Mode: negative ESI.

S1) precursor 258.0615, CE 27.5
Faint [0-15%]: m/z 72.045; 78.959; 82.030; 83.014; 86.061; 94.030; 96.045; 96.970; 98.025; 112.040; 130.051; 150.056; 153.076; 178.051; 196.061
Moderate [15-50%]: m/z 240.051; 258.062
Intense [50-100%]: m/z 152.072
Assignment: Ion C10H12NO7-, likely [M-H]- of C10H13NO7; structure open.
Assigned peaks: 258.062 C10H12NO7- precursor | 240.051 C10H10NO6- (loss of H2O) | 196.061 C9H10NO4- (loss of CH2O3) | 178.051 C9H8NO3- (loss of CH4O4) | 152.072 C8H10NO2- | 96.045 C5H6NO- | 94.030 C5H4NO- | 82.030 C4H4NO-

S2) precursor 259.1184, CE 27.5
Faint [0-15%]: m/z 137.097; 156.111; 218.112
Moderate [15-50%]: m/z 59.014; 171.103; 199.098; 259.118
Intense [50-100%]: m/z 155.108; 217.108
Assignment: Composition C12H19O6-; not identified further.
Assigned peaks: 259.118 C12H19O6- precursor | 217.108 C10H17O5- (loss of C2H2O) | 199.098 C10H15O4- (loss of C2H4O2) | 171.103 C9H15O3- (loss of C3H4O3) | 155.108 C9H15O2- | 137.097 C9H13O- | 59.014 C2H3O2-

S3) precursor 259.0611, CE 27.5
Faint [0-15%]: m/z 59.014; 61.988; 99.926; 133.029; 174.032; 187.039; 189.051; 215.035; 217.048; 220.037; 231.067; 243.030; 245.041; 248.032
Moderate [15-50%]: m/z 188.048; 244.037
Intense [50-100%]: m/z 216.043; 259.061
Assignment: Ion C14H11O5-, likely [M-H]- of C14H12O5; structure open.
Chance of each structure for C14H12O5 [M-H]-: 2-Methoxystypandrone, COC1=CC(=O)c2c(cc(C)c(C(C)=O)c2O)C1=O: 0.07 | 7-acetyl-2-hydroxy-8-methoxy-6-methylnaphthalene-1,4-dione, COc1c(C(C)=O)c(C)cc2c1C(=O)C(O)=CC2=O: 0.04 | Orientalone, COC1=CC(=O)c2cc(C)c(C(C)=O)c(O)c2C1=O: 0.03 | something else: 0.86
Assigned peaks: 259.061 C14H11O5- precursor | 244.037 C13H8O5-• | 243.030 C13H7O5- (loss of CH4) | 231.067 C13H11O4- (loss of CO) | 216.043 C12H8O4-• | 215.035 C12H7O4- (loss of C2H4O) | 188.048 C11H8O3-• | 174.032 C10H6O3-• | 59.014 C2H3O2-

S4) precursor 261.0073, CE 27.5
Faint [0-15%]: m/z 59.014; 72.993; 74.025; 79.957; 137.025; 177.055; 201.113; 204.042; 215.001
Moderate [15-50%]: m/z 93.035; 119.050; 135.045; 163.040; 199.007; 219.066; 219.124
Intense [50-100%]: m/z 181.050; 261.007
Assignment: Composition C9H9O7S-; not identified further.
Assigned peaks: 261.007 C9H9O7S- precursor | 199.007 C8H7O4S- (loss of CH2O3) | 181.050 C9H9O4- (loss of SO3) | 163.040 C9H7O3- (loss of H2O4S) | 137.025 C7H5O3- | 135.045 C8H7O2- | 119.050 C8H7O- | 93.035 C6H5O- | 72.993 C2HO3- | 59.014 C2H3O2-

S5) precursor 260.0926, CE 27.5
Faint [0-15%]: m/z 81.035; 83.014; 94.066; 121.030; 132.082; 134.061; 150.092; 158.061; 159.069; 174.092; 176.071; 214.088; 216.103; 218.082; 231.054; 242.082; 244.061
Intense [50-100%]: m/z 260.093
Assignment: Composition C14H14NO4-; not identified further.
Assigned peaks: 260.093 C14H14NO4- precursor | 244.061 C13H10NO4- (loss of CH4) | 242.082 C14H12NO3- (loss of H2O) | 231.054 C12H9NO4-• | 218.082 C12H12NO3- (loss of C2H2O) | 216.103 C13H14NO2- (loss of CO2) | 214.088 C13H12NO2- (loss of CH2O2) | 176.071 C10H10NO2- (loss of C4H4O2) | 174.092 C11H12NO- (loss of C3H2O3) | 159.069 C10H9NO-• | 158.061 C10H8NO- | 134.061 C8H8NO- | 132.082 C9H10N- | 121.030 C7H5O2- | 94.066 C6H8N- | 83.014 C4H3O2- | 81.035 C5H5O-

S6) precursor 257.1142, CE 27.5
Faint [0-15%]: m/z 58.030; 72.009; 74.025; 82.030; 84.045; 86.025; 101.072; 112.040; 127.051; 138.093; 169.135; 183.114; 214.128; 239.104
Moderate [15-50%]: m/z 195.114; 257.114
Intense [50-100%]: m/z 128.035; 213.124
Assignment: Ion C11H17N2O5-, likely [M-H]- of C11H18N2O5; structure open. Class: Carboxylic acids and derivatives.
Assigned peaks: 257.114 C11H17N2O5- precursor | 239.104 C11H15N2O4- (loss of H2O) | 213.124 C10H17N2O3- (loss of CO2) | 195.114 C10H15N2O2- (loss of CH2O3) | 169.135 C9H17N2O- (loss of C2O4) | 128.035 C5H6NO3- | 127.051 C5H7N2O2- | 112.040 C5H6NO2- | 101.072 C4H9N2O- | 86.025 C3H4NO2- | 84.045 C4H6NO- | 82.030 C4H4NO- | 74.025 C2H4NO2-

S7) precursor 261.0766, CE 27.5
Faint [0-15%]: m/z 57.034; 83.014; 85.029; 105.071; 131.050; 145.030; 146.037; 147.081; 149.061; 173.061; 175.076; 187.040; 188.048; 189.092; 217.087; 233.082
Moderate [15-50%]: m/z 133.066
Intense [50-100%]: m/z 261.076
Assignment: Composition C14H13O5-; not identified further.
Assigned peaks: 261.076 C14H13O5- precursor | 233.082 C13H13O4- (loss of CO) | 217.087 C13H13O3- (loss of CO2) | 189.092 C12H13O2- (loss of C2O3) | 187.040 C11H7O3- (loss of C3H6O2) | 175.076 C11H11O2- (loss of C3H2O3) | 173.061 C11H9O2- (loss of C3H4O3) | 149.061 C9H9O2- | 147.081 C10H11O- | 146.037 C9H6O2-• | 145.030 C9H5O2- | 133.066 C9H9O- | 131.050 C9H7O- | 105.071 C8H9- | 85.029 C4H5O2- | 83.014 C4H3O2- | 57.034 C3H5O-

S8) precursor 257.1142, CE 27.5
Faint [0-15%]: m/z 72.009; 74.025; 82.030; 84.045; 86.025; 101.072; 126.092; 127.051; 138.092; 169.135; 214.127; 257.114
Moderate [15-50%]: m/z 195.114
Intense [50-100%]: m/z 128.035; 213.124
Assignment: Ion C11H17N2O5-, likely [M-H]- of C11H18N2O5; structure open. Class: Carboxylic acids and derivatives.
Assigned peaks: 257.114 C11H17N2O5- precursor | 213.124 C10H17N2O3- (loss of CO2) | 195.114 C10H15N2O2- (loss of CH2O3) | 169.135 C9H17N2O- (loss of C2O4) | 128.035 C5H6NO3- | 127.051 C5H7N2O2- | 101.072 C4H9N2O- | 86.025 C3H4NO2- | 84.045 C4H6NO- | 82.030 C4H4NO- | 74.025 C2H4NO2- | 72.009 C2H2NO2-

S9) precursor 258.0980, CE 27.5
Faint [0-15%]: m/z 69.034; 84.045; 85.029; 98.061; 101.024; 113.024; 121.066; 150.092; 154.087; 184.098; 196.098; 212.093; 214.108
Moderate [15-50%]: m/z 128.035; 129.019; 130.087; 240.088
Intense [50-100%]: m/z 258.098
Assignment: Composition C11H16NO6-; not identified further. Class: Carboxylic acids and derivatives.
Assigned peaks: 258.098 C11H16NO6- precursor | 240.088 C11H14NO5- (loss of H2O) | 214.108 C10H16NO4- (loss of CO2) | 212.093 C10H14NO4- (loss of CH2O2) | 196.098 C10H14NO3- (loss of CH2O3) | 184.098 C9H14NO3- (loss of C2H2O3) | 154.087 C8H12NO2- | 150.092 C9H12NO- | 130.087 C6H12NO2- | 129.019 C5H5O4- | 128.035 C5H6NO3- | 121.066 C8H9O- | 113.024 C5H5O3- | 101.024 C4H5O3- | 98.061 C5H8NO- | 85.029 C4H5O2- | 84.045 C4H6NO- | 69.034 C4H5O-

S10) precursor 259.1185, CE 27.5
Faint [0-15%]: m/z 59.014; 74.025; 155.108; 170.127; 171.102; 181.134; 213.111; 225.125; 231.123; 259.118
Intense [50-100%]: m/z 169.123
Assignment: Composition C12H19O6-; not identified further.
Assigned peaks: 259.118 C12H19O6- precursor | 231.123 C11H19O5- (loss of CO) | 171.102 C9H15O3- (loss of C3H4O3) | 169.123 C10H17O2- (loss of C2H2O4)

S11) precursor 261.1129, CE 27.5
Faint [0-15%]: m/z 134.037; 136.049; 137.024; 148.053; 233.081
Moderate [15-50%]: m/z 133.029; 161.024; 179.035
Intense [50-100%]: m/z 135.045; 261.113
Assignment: Ion C15H17O4-, likely [M-H]- of C15H18O4; structure open. Class: Cinnamic acids and derivatives.
Chance of each structure for C15H18O4 [M-H]-: CCC=CCCOC(=O)C=Cc1ccc(O)c(O)c1 (in silico): 0.16 | cyclohexyl (E)-3-(3,4-dihydroxyphenyl)prop-2-enoate, O=C(C=Cc1ccc(O)c(O)c1)OC1CCCCC1: 0.13 | something else: 0.71
Assigned peaks: 261.113 C15H17O4- precursor | 179.035 C9H7O4- (loss of C6H10) | 161.024 C9H5O3- | 137.024 C7H5O3- | 135.045 C8H7O2- | 133.029 C8H5O2-

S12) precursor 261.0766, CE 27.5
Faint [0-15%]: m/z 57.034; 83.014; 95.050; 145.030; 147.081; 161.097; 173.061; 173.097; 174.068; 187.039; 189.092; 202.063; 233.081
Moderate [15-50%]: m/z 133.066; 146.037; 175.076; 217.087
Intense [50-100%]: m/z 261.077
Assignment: Composition C14H13O5-; not identified further.
Assigned peaks: 261.077 C14H13O5- precursor | 233.081 C13H13O4- (loss of CO) | 217.087 C13H13O3- (loss of CO2) | 202.063 C12H10O3-• | 189.092 C12H13O2- (loss of C2O3) | 187.039 C11H7O3- (loss of C3H6O2) | 175.076 C11H11O2- (loss of C3H2O3) | 173.097 C12H13O- (loss of C2O4) | 173.061 C11H9O2- (loss of C3H4O3) | 161.097 C11H13O- (loss of C3O4) | 147.081 C10H11O- | 146.037 C9H6O2-• | 145.030 C9H5O2- | 133.066 C9H9O- | 95.050 C6H7O- | 83.014 C4H3O2- | 57.034 C3H5O-

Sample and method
Species named by the depositors: Pleuropterus multiflorus
MS platform: Q Exactive
Title: Reference metabolome of Pleuropterus multiflorus, several tissues, redundant spectra removed
